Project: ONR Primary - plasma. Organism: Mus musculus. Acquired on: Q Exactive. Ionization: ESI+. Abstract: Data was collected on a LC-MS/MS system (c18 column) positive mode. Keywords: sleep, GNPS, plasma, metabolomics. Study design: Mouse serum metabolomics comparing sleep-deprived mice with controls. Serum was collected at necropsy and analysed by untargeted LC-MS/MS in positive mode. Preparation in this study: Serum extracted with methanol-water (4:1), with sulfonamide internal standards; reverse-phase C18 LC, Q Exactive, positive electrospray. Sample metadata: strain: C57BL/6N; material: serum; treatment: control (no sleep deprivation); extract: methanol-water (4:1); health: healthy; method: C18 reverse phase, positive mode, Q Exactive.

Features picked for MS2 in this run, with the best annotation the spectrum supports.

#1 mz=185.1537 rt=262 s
• {55.055, 55} "C4H7+"
• {57.070, 37}
• {67.055, 637} "C5H7+"
• {69.070, 161} "C5H9+"
• {71.049, 296} "C4H7O+"
• {79.054, 73} "C6H7+"
• {81.070, 297} "C6H9+"
• {83.086, 154} "C6H11+"
• {84.960, 326}
• {85.065, 282} "C5H9O+"
• {93.070, 352} "C7H9+ loss of C4H12O2"
• {95.086, 75} "C7H11+ loss of C4H10O2"
• {97.065, 34}
• {97.101, 83} "C7H13+ loss of C4H8O2"
• {99.080, 32}
• {102.970, 32}
• {107.086, 329} "C8H11+ loss of C3H10O2"
• {109.101, 1000} "C8H13+ loss of C3H8O2"
• {110.104, 49}
• {111.080, 46} "C7H11O+ loss of C4H10O"
• {121.101, 208} "C9H13+ loss of C2H8O2"
• {121.966, 38}
• {123.117, 93} "C9H15+ loss of C2H6O2"
• {125.986, 43}
• {143.997, 45}
• {149.133, 378} "C11H17+ loss of 2 H2O"
• {167.143, 48} "C11H19O+ loss of H2O"
• {185.154, 518} "C11H21O2+ precursor"
Composition C11H21O2+; not identified further. (p = 1.00).
Ranked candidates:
- undecane-2,10-dione, CC(=O)CCCCCCCC(C)=O as [M+H]+: 0.11
- 4,6-dihydroxy-9-methyldecan-2-one, CC(=O)CC(O)CC(O)CCC(C)C as [M+H-H2O]+: 0.04
- not listed: 0.85

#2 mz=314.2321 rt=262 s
• {60.081, 110} "C3H10N+"
• {69.070, 20}
• {85.029, 1000} "C4H5O2+"
• {135.117, 40} "C10H15+"
• {144.102, 23}
• {153.128, 30} "C10H17O+"
• {255.159, 76} "C14H23O4+ loss of C3H9N"
• {314.232, 310} "C17H32NO4+ precursor"
CAR 10:1, C17H32NO4, [M]+ (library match).

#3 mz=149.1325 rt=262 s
• {55.055, 38} "C4H7+ loss of C7H10"
• {67.055, 30} "C5H7+ loss of C6H10"
• {69.070, 85} "C5H9+ loss of C6H8"
• {79.055, 171} "C6H7+ loss of C5H10"
• {81.070, 258} "C6H9+ loss of C5H8"
• {86.006, 98}
• {86.026, 31}
• {89.940, 47}
• {91.054, 50} "C7H7+ loss of C4H10"
• {93.070, 652} "C7H9+ loss of C4H8"
• {95.031, 26}
• {95.085, 32} "C7H11+ loss of C4H6"
• {105.070, 40} "C8H9+ loss of C3H8"
• {105.963, 38}
• {107.049, 83}
• {107.086, 559} "C8H11+ loss of C3H6"
• {107.950, 29}
• {107.960, 45}
• {108.089, 30}
• {109.076, 45}
• {110.084, 38}
• {121.028, 34}
• {121.101, 307} "C9H13+ loss of C2H4"
• {122.019, 147}
• {125.961, 39}
• {130.966, 82}
• {131.086, 41}
• {149.133, 1000} "C11H17+ precursor"
Composition C11H17+; not identified further. (p = 1.00)

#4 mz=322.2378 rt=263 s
• {149.120, 49}
• {272.200, 114} "C18H26NO+ loss of CH6O2"
• {304.227, 1000} "C19H30NO2+ loss of H2O"
• {305.230, 114}
• {322.238, 286} "C19H32NO3+ precursor"
C19H32NO3+; most likely C19H31NO3 as [M+H]+. No structure assigned. (p = 0.99)

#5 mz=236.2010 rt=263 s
• {55.055, 16} "C4H7+"
• {71.952, 20}
• {81.070, 56} "C6H9+"
• {93.070, 22} "C7H9+"
• {95.085, 59} "C7H11+"
• {97.064, 26} "C6H9O+"
• {105.070, 15} "C8H9+"
• {107.086, 51} "C8H11+"
• {109.101, 21} "C8H13+"
• {109.959, 14}
• {112.978, 57}
• {121.064, 16} "C8H9O+"
• {121.101, 51} "C9H13+"
• {130.989, 14}
• {133.101, 22} "C10H13+"
• {135.080, 18} "C9H11O+"
• {135.117, 17} "C10H15+"
• {145.101, 16}
• {159.117, 20} "C12H15+ loss of C3H11NO"
• {161.133, 16} "C12H17+ loss of C3H9NO"
• {172.977, 17}
• {177.127, 16} "C12H17O+ loss of C3H9N"
• {181.085, 22}
• {191.143, 43} "C13H19O+ loss of C2H7N"
• {201.164, 16} "C15H21+ loss of H2O + NH3"
• {213.011, 22}
• {218.190, 148} "C15H24N+ loss of H2O"
• {236.201, 1000} "C15H26NO+ precursor"
Composition C15H26NO+; not identified further. (p = 0.99)

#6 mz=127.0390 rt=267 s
• {53.039, 229} "C4H5+ loss of C2H2O3"
• {55.018, 24}
• {71.049, 57} "C4H7O+ loss of C2O2"
• {81.034, 538} "C5H5O+ loss of CH2O2"
• {83.013, 20}
• {84.960, 136}
• {99.044, 1000} "C5H7O2+ loss of CO"
• {100.047, 33}
Composition C6H7O3+; not identified further. (p = 1.00)

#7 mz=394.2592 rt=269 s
• {77.017, 22}
• {323.312, 22}
• {344.222, 188} "C21H30NO3+ loss of CH6O2"
• {345.226, 28}
• {362.233, 44} "C21H32NO4+ loss of CH4O"
• {376.202, 45}
• {376.249, 1000} "C22H34NO4+ loss of H2O"
• {376.296, 43}
• {377.252, 134}
• {394.259, 331} "C22H36NO5+ precursor"
C22H36NO5+; most likely C22H35NO5 as [M+H]+. No structure assigned. Class: Prenol lipids. (p = 0.98)

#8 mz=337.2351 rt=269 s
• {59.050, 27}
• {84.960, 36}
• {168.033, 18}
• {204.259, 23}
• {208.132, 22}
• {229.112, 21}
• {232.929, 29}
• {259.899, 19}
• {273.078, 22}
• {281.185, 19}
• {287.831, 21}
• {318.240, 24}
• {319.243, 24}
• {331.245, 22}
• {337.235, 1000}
Unknown.

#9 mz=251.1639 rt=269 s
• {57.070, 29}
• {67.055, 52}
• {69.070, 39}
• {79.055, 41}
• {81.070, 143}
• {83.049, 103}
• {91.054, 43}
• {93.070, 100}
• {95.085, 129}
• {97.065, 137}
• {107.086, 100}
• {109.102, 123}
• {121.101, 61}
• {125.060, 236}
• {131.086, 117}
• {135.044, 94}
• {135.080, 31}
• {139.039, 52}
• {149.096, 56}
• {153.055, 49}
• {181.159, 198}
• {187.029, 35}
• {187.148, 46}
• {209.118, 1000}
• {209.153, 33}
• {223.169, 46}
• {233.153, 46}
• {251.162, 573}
Not annotated.

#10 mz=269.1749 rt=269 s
• {57.070, 77} "C4H9+"
• {67.055, 82} "C5H7+"
• {69.070, 140} "C5H9+"
• {81.070, 242} "C6H9+"
• {83.049, 123} "C5H7O+"
• {93.070, 240} "C7H9+"
• {95.086, 292} "C7H11+"
• {97.065, 130} "C6H9O+"
• {107.085, 67} "C8H11+"
• {109.101, 125} "C8H13+"
• {113.060, 78} "C6H9O2+"
• {113.096, 77} "C7H13O+"
• {119.086, 68} "C9H11+"
• {121.065, 74} "C8H9O+"
• {121.102, 321} "C9H13+"
• {125.060, 138} "C7H9O2+"
• {129.922, 72}
• {135.081, 69} "C9H11O+"
• {135.116, 71} "C10H15+"
• {137.096, 75} "C9H13O+"
• {149.096, 74} "C10H13O+"
• {163.149, 87} "C12H19+"
• {181.159, 1000} "C12H21O+ loss of C3H4O3"
• {204.933, 88}
• {209.117, 311} "C12H17O3+ loss of C3H8O"
• {223.169, 86} "C14H23O2+ loss of CH2O2"
• {251.164, 496} "C15H23O3+ loss of H2O"
• {269.173, 373} "C15H25O4+ precursor"
Composition C15H25O4+; not identified further. (p = 0.99)

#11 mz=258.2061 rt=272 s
• {60.045, 339} "C2H6NO+"
• {67.055, 184} "C5H7+"
• {69.070, 75} "C5H9+"
• {70.065, 317} "C4H8N+"
• {71.049, 51} "C4H7O+"
• {81.070, 290} "C6H9+"
• {87.073, 38}
• {88.039, 1000} "C3H6NO2+"
• {95.086, 221} "C7H11+"
• {96.089, 66}
• {105.070, 53} "C8H9+"
• {119.086, 71} "C9H11+"
• {121.909, 40}
• {137.133, 226} "C10H17+"
• {140.068, 60}
• {141.103, 38}
• {161.132, 60} "C12H17+ loss of C2H11NO3"
• {210.852, 48}
C14H28NO3+; most likely C14H27NO3 as [M+H]+. No structure assigned. (p = 0.75).
Ranked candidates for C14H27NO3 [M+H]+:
- CCCCCCCCC=CCNC(CO)C(=O)O: 0.07
- CCCCCC=CCCCNC(C(=O)O)C(C)O: 0.03
- not listed: 0.90

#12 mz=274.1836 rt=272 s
• {55.055, 47} "C4H7+"
• {67.055, 115} "C5H7+"
• {69.070, 63} "C5H9+"
• {71.049, 40}
• {79.054, 42} "C6H7+"
• {81.070, 448} "C6H9+"
• {83.049, 28}
• {83.086, 66} "C6H11+"
• {91.054, 55} "C7H7+"
• {93.070, 65} "C7H9+"
• {95.086, 425} "C7H11+"
• {97.101, 64} "C7H13+"
• {105.070, 90} "C8H9+"
• {109.101, 38}
• {119.086, 171} "C9H11+"
• {121.101, 57} "C9H13+"
• {123.080, 57} "C8H11O+"
• {133.101, 109} "C10H13+"
• {135.117, 168} "C10H15+"
• {137.133, 1000} "C10H17+"
• {138.136, 45}
• {161.133, 556} "C12H17+"
• {162.136, 46}
• {179.143, 407} "C12H19O+ loss of C2H9NOS"
• {197.154, 40} "C12H21O2+ loss of C2H7NS"
• {210.950, 61}
• {257.157, 150} "C14H25O2S+ loss of NH3"
• {274.182, 29} "C14H28NO2S+ precursor"
Composition C14H28NO2S+; not identified further. (p = 0.96)
